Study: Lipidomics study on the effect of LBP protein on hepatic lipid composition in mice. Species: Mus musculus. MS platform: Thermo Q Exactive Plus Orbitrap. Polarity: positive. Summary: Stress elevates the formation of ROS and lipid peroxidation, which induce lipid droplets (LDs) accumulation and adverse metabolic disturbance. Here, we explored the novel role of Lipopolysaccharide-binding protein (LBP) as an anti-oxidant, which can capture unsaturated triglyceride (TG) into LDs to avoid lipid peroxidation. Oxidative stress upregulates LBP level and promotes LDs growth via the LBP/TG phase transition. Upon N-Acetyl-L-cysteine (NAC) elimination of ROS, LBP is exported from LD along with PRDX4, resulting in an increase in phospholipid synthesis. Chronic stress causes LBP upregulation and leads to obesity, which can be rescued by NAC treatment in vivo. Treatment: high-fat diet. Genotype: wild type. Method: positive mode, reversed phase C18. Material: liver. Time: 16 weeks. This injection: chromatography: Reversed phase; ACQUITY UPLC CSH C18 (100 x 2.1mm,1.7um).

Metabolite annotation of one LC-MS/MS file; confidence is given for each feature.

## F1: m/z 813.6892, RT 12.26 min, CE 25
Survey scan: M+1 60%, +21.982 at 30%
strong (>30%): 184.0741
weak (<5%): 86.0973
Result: [M+H]+ of SM 42:2;O2, C47H93N2O6P (rule-based lipid annotation).
Peak formulas, by exact mass: 86.0973 C5H12N+; 184.0741 C5H15NO4P+

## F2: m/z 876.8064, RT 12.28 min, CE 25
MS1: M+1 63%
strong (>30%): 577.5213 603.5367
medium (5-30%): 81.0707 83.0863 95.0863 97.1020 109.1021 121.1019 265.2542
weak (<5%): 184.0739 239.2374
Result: [M+NH4]+ of TG 52:2, C55H102O6 (rule-based lipid annotation).
Peak formulas, by exact mass: 81.0707 C6H9+; 83.0863 C6H11+; 95.0863 C7H11+; 97.1020 C7H13+; 109.1021 C8H13+; 121.1019 C9H13+; 265.2542 C18H33O+

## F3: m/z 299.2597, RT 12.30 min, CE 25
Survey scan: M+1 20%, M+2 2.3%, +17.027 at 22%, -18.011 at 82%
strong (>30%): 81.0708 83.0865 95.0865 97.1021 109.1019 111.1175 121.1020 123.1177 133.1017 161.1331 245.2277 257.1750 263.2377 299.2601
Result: The ion is C18H35O3+.
Peak formulas, by exact mass: 81.0708 C6H9+; 83.0865 C6H11+; 95.0865 C7H11+; 97.1021 C7H13+; 109.1019 C8H13+; 111.1175 C8H15+; 121.1020 C9H13+; 123.1177 C9H15+; 133.1017 C10H13+; 161.1331 C12H17+; 245.2277 C18H29+; 299.2601 C18H35O3+ precursor

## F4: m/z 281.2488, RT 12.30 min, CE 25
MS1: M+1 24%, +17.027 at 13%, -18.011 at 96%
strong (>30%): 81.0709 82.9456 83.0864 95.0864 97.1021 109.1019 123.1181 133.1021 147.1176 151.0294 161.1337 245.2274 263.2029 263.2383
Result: The ion is C18H33O2+. Likely class: Fatty Acyls.
Peak formulas, by exact mass: 81.0709 C6H9+; 83.0864 C6H11+; 95.0864 C7H11+; 97.1021 C7H13+; 109.1019 C8H13+; 123.1181 C9H15+; 133.1021 C10H13+; 147.1176 C11H15+; 263.2383 C18H31O+

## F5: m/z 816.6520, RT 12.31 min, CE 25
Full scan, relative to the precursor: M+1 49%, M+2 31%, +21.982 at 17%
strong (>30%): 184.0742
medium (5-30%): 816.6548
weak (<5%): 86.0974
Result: Ion C46H91NO8P+, likely [M+H]+ of C46H90NO8P; structure open. Likely class: Glycerophospholipids.
Peak formulas, by exact mass: 86.0974 C5H12N+; 184.0742 C5H15NO4P+; 816.6548 C46H91NO8P+ precursor

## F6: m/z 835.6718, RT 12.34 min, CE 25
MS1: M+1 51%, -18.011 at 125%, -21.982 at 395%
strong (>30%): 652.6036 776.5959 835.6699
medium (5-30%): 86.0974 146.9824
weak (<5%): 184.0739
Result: Lipid SM 42:2;O2 (C47H93N2O6P, [M+Na]+); chains and positions are not fixed.
Peak formulas, by exact mass: 86.0974 C5H12N+; 146.9824 C2H5NaO4P+; 652.6036 C42H79NNaO2+; 835.6699 C47H93N2NaO6P+ precursor

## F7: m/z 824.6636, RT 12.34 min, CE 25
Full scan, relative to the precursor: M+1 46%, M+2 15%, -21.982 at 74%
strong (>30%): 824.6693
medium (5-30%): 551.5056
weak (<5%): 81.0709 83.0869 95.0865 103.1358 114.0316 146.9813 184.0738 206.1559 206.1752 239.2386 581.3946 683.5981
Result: Lipid HexCer 40:0;O3 (C46H91NO9, [M+Na]+); chains and positions are not fixed. Another ion of the same compound would help confirm this.
Peak formulas, by exact mass: 81.0709 C6H9+; 83.0869 C6H11+; 95.0865 C7H11+; 184.0738 C9H12O4+•; 206.1559 C13H20NO+; 239.2386 C16H31O+; 551.5056 C33H68NaO4+; 824.6693 C46H91NNaO9+ precursor

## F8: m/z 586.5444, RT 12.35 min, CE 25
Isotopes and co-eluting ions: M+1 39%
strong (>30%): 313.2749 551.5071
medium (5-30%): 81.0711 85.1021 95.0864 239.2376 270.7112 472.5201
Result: Lipid: DG 16:0_16:0 (C35H68O5, [M+NH4]+). Branching and the place of the chain on the backbone are not determined.
Peak formulas, by exact mass: 81.0711 C6H9+; 85.1021 C6H13+; 95.0864 C7H11+; 551.5071 C35H67O4+
